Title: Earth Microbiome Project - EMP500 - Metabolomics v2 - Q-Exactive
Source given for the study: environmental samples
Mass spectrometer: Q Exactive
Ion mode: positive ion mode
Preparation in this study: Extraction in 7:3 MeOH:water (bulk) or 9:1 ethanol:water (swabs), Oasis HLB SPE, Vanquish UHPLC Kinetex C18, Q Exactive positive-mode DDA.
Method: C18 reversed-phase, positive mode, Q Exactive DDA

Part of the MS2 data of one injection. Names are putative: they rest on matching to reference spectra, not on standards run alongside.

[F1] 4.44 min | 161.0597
133.065: 100 C9H9O+ loss of CO
161.060: 87 C10H9O2+ (precursor)
105.070: 16 C8H9+ loss of C2O2
119.086: 10
118.041: 9
79.054: 7 C6H7+ loss of C4H2O2
133.101: 7
103.054: 6 C8H7+ loss of C2H2O2
91.054: 3
Level 2: 4-Methoxycinnamic acid | C10H10O3 | [M+H-H2O]+ | COc1ccc(C=CC(=O)O)cc1

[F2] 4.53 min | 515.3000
173.132: 100 C13H17+
187.148: 94 C14H19+
119.086: 86 C9H11+
469.296: 62 C29H41O5+ loss of CH2O2
145.101: 58 C11H13+
171.117: 57 C13H15+
451.284: 55 C29H39O4+ loss of CH2O2 + H2O
161.096: 52 C11H13O+
133.101: 51
159.117: 46 C12H15+
95.086: 45 C7H11+
107.085: 45 C8H11+
217.122: 44 C14H17O2+
81.070: 43 C6H9+
201.127: 41 C14H17O+
109.101: 39 C8H13+
135.116: 39
263.128: 37 C15H19O4+
Composition C30H43O7+; not identified further. Confidence 0.99.

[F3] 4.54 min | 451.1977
451.197: 100 C24H27N4O5+ (precursor)
302.103: 63 C16H16NO5+
344.124: 59 C17H18N3O5+
135.044: 45 C8H7O2+
242.045: 34 C13H8NO4+
284.092: 24 C16H14NO4+
326.113: 18 C17H16N3O4+
350.103: 14 C20H16NO5+
119.086: 13 C9H11+
107.086: 13 C8H11+
187.148: 12 C14H19+
95.086: 12 C7H11+
171.117: 12 C13H15+
133.101: 12
260.056: 11 C13H10NO5+
109.101: 11 C8H13+
391.166: 11 C23H23N2O4+ loss of CH4N2O
392.149: 11 C23H22NO5+ loss of CH5N3
Ion C24H27N4O5+, likely [M+H]+ of C24H26N4O5; structure open. Confidence 0.92.

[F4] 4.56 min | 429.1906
195.102: 100 C11H15O3+
195.065: 35 C10H11O4+
261.112: 23 C15H17O4+
180.078: 16 C10H12O3+•
233.117: 16 C14H17O3+
181.086: 10 C10H13O3+
218.094: 7
380.162: 5
429.188: 5 C24H29O7+ (precursor)
365.138: 4 C22H21O5+ loss of C2H8O2
202.099: 4
165.055: 4
219.102: 3
246.089: 3
230.094: 2
398.173: 2
209.117: 2
411.178: 2
Composition C24H29O7+; not identified further. Confidence 1.00.

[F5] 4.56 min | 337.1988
275.198: 100 C16H28NaO2+ loss of CH2O3
337.199: 57 C17H30NaO5+ (precursor)
306.125: 8
305.117: 7
291.101: 4
319.188: 4
322.120: 4
307.098: 2
95.085: 2
81.070: 2
Ion C17H30NaO5+, likely [M+Na]+ of C17H30O5; structure open. Confidence 0.91.

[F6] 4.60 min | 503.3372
503.342: 100 C30H47O6+ (precursor)
187.148: 53 C14H19+
173.132: 41 C13H17+
233.154: 40 C15H21O2+
119.086: 39 C9H11+
147.117: 32
95.086: 31 C7H11+
205.159: 28 C14H21O+
145.101: 27 C11H13+
121.101: 27
215.143: 25 C15H19O+
133.101: 24
107.086: 23
161.133: 22 C12H17+
189.164: 20 C14H21+
191.143: 20 C13H19O+
109.101: 19 C8H13+
175.148: 19 C13H19+
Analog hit: Arjungenin | CC1(C)CCC2(C(=O)O)CCC3(C)C(=CCC4C5(C)CC(O)C(O)C(C)(CO)C5CCC43C)C2C1O | [M+H-H2O]+ | delta +15.9949 | +O. Ion formula C30H47O6+. Probably an extra oxygen (hydroxylated or oxidized form); the site is not known. Treat the relationship as a lead only.

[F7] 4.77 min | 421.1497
224.104: 100 C12H16O4+•
195.102: 97 C11H15O3+
95.086: 38 C7H11+
109.101: 29 C8H13+
147.117: 28
133.101: 27
107.085: 27 C8H11+
81.070: 26 C6H9+
209.080: 25 C11H13O4+
119.086: 23 C9H11+
187.148: 22 C14H19+
121.101: 21
135.117: 20
145.101: 19 C11H13+
105.070: 18 C8H9+
69.070: 17 C5H9+
159.117: 17 C12H15+
175.148: 17 C13H19+
Ion C21H25O9+, likely [M+H]+ of C21H24O9; structure open. Confidence 0.89.
Candidates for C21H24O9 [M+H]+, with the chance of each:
- COc1cc(C(=O)C(C)Oc2c(OC)cc(C(=O)O)cc2OC)cc(OC)c1OC (in silico), p=15%
- none of these, p=85%

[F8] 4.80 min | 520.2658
335.258: 100 C21H35O3+
95.086: 26 C7H11+
81.070: 24 C6H9+
67.055: 24 C5H7+
93.070: 15 C7H9+
109.101: 13 C8H13+
121.101: 11
107.086: 10 C8H11+
79.054: 9 C6H7+
135.117: 9
243.211: 7 C18H27+
131.086: 6 C10H11+
261.221: 6 C18H29O+
88.039: 6 C3H6NO2+
123.117: 6
133.101: 6
119.086: 5 C9H11+
57.034: 5 C3H5O+
Composition C24H43NO9P+; not identified further. Confidence 0.99.

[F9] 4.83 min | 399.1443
233.081: 100 C13H13O4+
165.055: 15 C9H9O3+
177.091: 15 C11H13O2+
205.086: 11 C12H13O3+
190.062: 6
337.271: 6
174.068: 5
381.263: 3
218.058: 3
111.081: 2
399.140: 2 C22H23O7+ (precursor)
95.086: 2
Ion C22H23O7+, likely [M+H]+ of C22H22O7; structure open. Confidence 0.93.

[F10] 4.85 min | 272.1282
201.054: 100 C12H9O3+ loss of C4H9N
272.128: 64 C16H18NO3+ (precursor)
135.044: 33 C8H7O2+
98.060: 9 C5H8NO+
143.049: 7 C10H7O+
171.044: 7 C11H7O2+
115.054: 6 C9H7+
173.060: 6 C11H9O2+ loss of C5H9NO
70.065: 2
72.081: 2
159.044: 2 C10H7O2+
Tentative: Piperyline (C16H17NO3, [M+H]+), O=C(C=CC=Cc1ccc2c(c1)OCO2)N1CCCC1, or a close isomer.

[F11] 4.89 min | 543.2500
272.128: 100 C16H18NO3+
201.055: 55 C12H9O3+
135.044: 12 C8H7O2+
98.060: 5 C5H8NO+
543.254: 3 C32H35N2O6+ (precursor)
93.070: 3
137.096: 3
107.086: 3
70.065: 3
121.101: 2
95.086: 2
72.081: 2
83.049: 2
109.101: 2
Composition C32H35N2O6+; not identified further. Likely class: Benzodioxoles. Confidence 1.00.

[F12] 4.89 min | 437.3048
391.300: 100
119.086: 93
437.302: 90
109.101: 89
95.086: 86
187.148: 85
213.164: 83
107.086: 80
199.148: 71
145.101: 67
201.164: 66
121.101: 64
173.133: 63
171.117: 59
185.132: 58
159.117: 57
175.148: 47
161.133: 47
Unassigned.

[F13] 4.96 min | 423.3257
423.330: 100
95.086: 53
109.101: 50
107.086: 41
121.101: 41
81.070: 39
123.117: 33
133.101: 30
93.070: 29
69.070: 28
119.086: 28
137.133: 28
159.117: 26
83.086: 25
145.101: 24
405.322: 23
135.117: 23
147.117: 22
No confident match or formula.

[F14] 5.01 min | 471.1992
471.200: 100 C24H32NaO8+ (precursor)
244.071: 87 C12H13NaO4+•
237.112: 47 C13H17O4+
259.094: 36 C13H16NaO4+
285.185: 18 C19H25O2+
133.101: 18
109.101: 17 C8H13+
95.086: 17 C7H11+
107.086: 15 C8H11+
121.101: 11
81.070: 10 C6H9+
173.132: 9 C13H17+
119.085: 9 C9H11+
135.117: 9
93.070: 9 C7H9+
147.117: 9
145.101: 9 C11H13+
159.117: 8 C12H15+
Ion C24H32NaO8+, likely [M+Na]+ of C24H32O8; structure open. Confidence 0.94.

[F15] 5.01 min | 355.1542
187.112: 100 C13H15O+
172.088: 14 C12H12O+•
81.070: 4
95.086: 3
229.122: 3
157.101: 3
159.117: 3
155.085: 2
Ion formula probably C21H23O5+. Confidence 0.80.

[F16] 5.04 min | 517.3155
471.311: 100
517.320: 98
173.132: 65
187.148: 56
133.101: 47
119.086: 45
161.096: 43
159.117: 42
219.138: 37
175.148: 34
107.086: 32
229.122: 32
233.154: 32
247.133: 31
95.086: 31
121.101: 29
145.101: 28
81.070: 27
Unassigned.

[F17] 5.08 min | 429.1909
195.065: 100 C10H11O4+
109.101: 83 C8H13+
181.086: 78 C10H13O3+
69.070: 72 C5H9+
95.086: 72 C7H11+
81.070: 56 C6H9+
261.112: 54 C15H17O4+
166.062: 48 C9H10O3+•
123.117: 44
107.086: 43 C8H11+
133.101: 37
121.101: 35
119.086: 32 C9H11+
161.133: 31 C12H17+
93.070: 29 C7H9+
135.117: 28
159.117: 28 C12H15+
145.101: 25 C11H13+
Ion formula probably C24H29O7+. Confidence 0.71.

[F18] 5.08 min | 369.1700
151.075: 100 C9H11O2+
298.120: 50 C18H18O4+•
320.141: 38 C21H20O3+•
351.159: 29 C22H23O4+ loss of H2O
299.128: 27 C18H19O4+ loss of C4H6O
189.091: 27 C12H13O2+
201.091: 26 C13H13O2+
268.109: 23 C17H16O3+•
311.128: 20 C19H19O4+ loss of C3H6O
369.170: 19 C22H25O5+ (precursor)
305.117: 17 C20H17O3+ loss of C2H8O2
284.104: 17 C17H16O4+•
283.096: 17 C17H15O4+ loss of C5H10O
203.106: 16 C13H15O2+
231.102: 14 C14H15O3+
336.136: 11 C21H20O4+•
319.133: 10 C21H19O3+ loss of CH6O2
136.052: 10 C8H8O2+•
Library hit: eudesmin; C22H26O6; [M+H-H2O]+; COc1ccc(C2OCC3C(c4ccc(OC)c(OC)c4)OCC23)cc1OC.

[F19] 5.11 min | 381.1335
381.133: 100 C22H21O6+ (precursor)
350.115: 22 C21H18O5+•
322.120: 13 C20H18O4+•
335.091: 10 C20H15O5+ loss of C2H6O
307.096: 8 C19H15O4+ loss of C3H6O2
321.112: 7 C20H17O4+ loss of C2H4O2
319.096: 7 C20H15O4+ loss of C2H6O2
349.107: 7 C21H17O5+ loss of CH4O
366.110: 7 C21H18O6+•
165.054: 6 C9H9O3+
351.086: 6 C20H15O6+ loss of C2H6
353.138: 5 C21H21O5+ loss of CO
291.101: 5 C19H15O3+ loss of C3H6O3
365.101: 4 C21H17O6+ loss of CH4
323.091: 4 C19H15O5+ loss of C3H6O
95.086: 4 C7H11+
319.261: 4
337.107: 4 C20H17O5+ loss of C2H4O
Composition C22H21O6+; not identified further. Confidence 1.00.

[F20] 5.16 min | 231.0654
129.070: 100 C10H9+
157.065: 73 C11H9O+ loss of C2H2O3
187.075: 52 C12H11O2+ loss of CO2
231.065: 48 C13H11O4+ (precursor)
173.060: 37 C11H9O2+ loss of C2H2O2
185.060: 37 C12H9O2+ loss of CH2O2
213.054: 15 C13H9O3+ loss of H2O
128.062: 7
172.052: 6
131.086: 5 C10H11+ loss of C3O4
213.127: 4
175.075: 4 C11H11O2+ loss of C2O2
203.034: 4 C11H7O4+ loss of C2H4
145.065: 4
185.132: 3
143.049: 3
183.044: 3
171.117: 3
Composition C13H11O4+; not identified further. Confidence 1.00.
Candidates, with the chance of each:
- O=C1OCC2C1Cc1cc3c(cc1C2O)OCO3 as [M+H-H2O]+, p=29%
- O=C1OCC2Cc3cc4c(cc3C=C12)OCO4 as [M+H]+ (in silico), p=5%
- none of these, p=66%
